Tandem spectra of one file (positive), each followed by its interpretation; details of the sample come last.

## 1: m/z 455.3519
455.3521 100 C30H47O3+ precursor
85.0285 36 C4H5O2+
421.3465 16
439.3560 8
437.3412 7 C30H45O2+
184.8894 7
95.0855 6 C7H11+
60.0812 6
121.1015 5 C9H13+
252.8765 5
175.1484 5 C13H19+
193.1594 4 C13H21O+
109.1014 4 C8H13+
135.1172 4 C10H15+
438.3443 3
57.0704 3 C4H9+
121.0650 3 C8H9O+
107.0857 3 C8H11+
71.0858 3 C5H11+
83.0855 3 C6H11+
173.1328 3 C13H17+
105.0700 3 C8H9+
137.1329 3 C10H17+
187.1485 3 C14H19+
69.0702 3 C5H9+
89.0596 2
161.1326 2 C12H17+
403.3358 2
123.1170 2 C9H15+
67.0545 2 C5H7+
271.1541 2
85.1013 2 C6H13+
133.1013 2 C10H13+
213.1272 2 C15H17O+
149.1328 2 C11H17+
187.1129 2 C13H15O+
What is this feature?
Composition C30H47O3+; not identified further. Likely class: Prenol lipids. Estimated probability 1.00. tR 402 s.

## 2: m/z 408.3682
89.0598 100
195.1232 99 C8H19O5+
133.0862 50
100.0758 49
57.0704 29 C4H9+
71.0858 22 C5H11+
85.1013 21 C6H13+
59.0496 12 C3H7O+
177.1124 9
107.0705 9 C4H11O3+
151.0966 9 C6H15O4+
196.1267 7
391.3430 5 C22H47O5+
103.0754 4 C5H11O2+
113.1327 3
99.1170 3
209.1390 3
95.0857 3
355.2631 3
147.1021 2
134.0899 2
90.0633 2
119.0859 2
227.2370 2
117.0916 2
Identity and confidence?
Composition C22H50NO5+; not identified further. Likely class: Organooxygen compounds. Estimated probability 0.95. tR 402 s.

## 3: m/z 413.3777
149.0962 100 C10H13O+
150.0995 11
69.0702 11 C5H9+
83.0856 5 C6H11+
97.1012 4
95.0855 3
111.1169 3
57.0703 2
81.0700 2
Annotation?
Composition C29H49O+; not identified further. Likely class: Prenol lipids. Estimated probability 0.99. tR 419 s.

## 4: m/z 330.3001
299.2579 100 C18H35O3+
81.0700 60 C6H9+
97.1013 56 C7H13+
141.1277 54 C9H17O+
57.0703 53 C4H9+
71.0858 49 C5H11+
83.0856 48 C6H11+
95.0856 44 C7H11+
149.0599 44
245.2263 41 C18H29+
263.2369 39 C18H31O+
69.0702 36 C5H9+
123.1170 35 C9H15+
111.1170 34 C8H15+
281.2473 28 C18H33O2+
109.1013 24 C8H13+
300.2613 21
67.0546 20 C5H7+
107.0856 20 C8H11+
253.2525 17 C17H33O+
133.1015 17 C10H13+
98.9842 15
55.0547 13 C4H7+
163.1479 12 C12H19+
121.1016 12 C9H13+
313.2741 11 C19H37O3+
149.1325 11 C11H17+
147.1170 11 C11H15+
151.1117 10 C10H15O+
161.1325 10 C12H17+
125.1328 9 C9H17+
119.0858 9 C9H11+
165.1276 9 C11H17O+
137.1327 9 C10H17+
175.1483 9 C13H19+
91.0542 8 C7H7+
Annotation?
Composition C19H40NO3+; not identified further. Estimated probability 1.00. tR 414 s.

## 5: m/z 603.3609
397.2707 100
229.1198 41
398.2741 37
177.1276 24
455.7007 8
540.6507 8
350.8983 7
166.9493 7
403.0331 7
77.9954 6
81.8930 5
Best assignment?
No confident match or formula. tR 436 s.

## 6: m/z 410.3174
151.0755 100 C9H11O2+
189.0916 36 C12H13O2+
191.1068 32 C12H15O2+
81.0700 24 C6H9+
95.0855 24 C7H11+
135.1169 18 C10H15+
109.1012 17 C8H13+
410.3166 17 C28H42O2+ precursor
121.1013 16 C9H13+
69.0702 13 C5H9+
107.0856 12 C8H11+
203.1070 12 C13H15O2+
152.0786 11
206.1298 10
150.0676 9
123.1168 9 C9H15+
149.1327 9 C11H17+
177.0908 9 C11H13O2+
177.1637 7 C13H21+
375.3015 7
108.0889 7
240.8537 7
91.8889 6
268.0405 6
73.1008 6 C5H13+
192.1096 6
201.0194 6
What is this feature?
The ion is best explained as C28H42O2+. tR 456 s.

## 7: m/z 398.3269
380.3157 100 C23H42NO3+
381.3177 27
57.0703 13 C4H9+
99.0443 13 C5H7O2+
95.0854 13 C7H11+
86.0965 13 C5H12N+
83.0856 12 C6H11+
109.1011 12 C8H13+
121.9662 11
199.0730 10
135.1173 10 C10H15+
87.0999 10
140.0711 9 C7H10NO2+
144.9820 8
69.0702 8 C5H9+
398.3300 8 C23H44NO4+ precursor
133.1058 8
132.1023 8 C6H14NO2+
67.0546 8 C5H7+
91.8899 7
91.8875 7
363.3266 7
85.1011 7 C6H13+
151.1482 7 C11H19+
111.0444 7 C6H7O2+
330.2345 6
81.0700 6 C6H9+
171.0046 6
383.3479 6
71.0857 5 C5H11+
109.0648 5 C7H9O+
56.0721 5
Which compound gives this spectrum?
Composition C23H44NO4+; not identified further. Estimated probability 0.97. tR 419 s.

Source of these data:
Sample origin: Homo sapiens
Mass spectrometer: Q Exactive
Study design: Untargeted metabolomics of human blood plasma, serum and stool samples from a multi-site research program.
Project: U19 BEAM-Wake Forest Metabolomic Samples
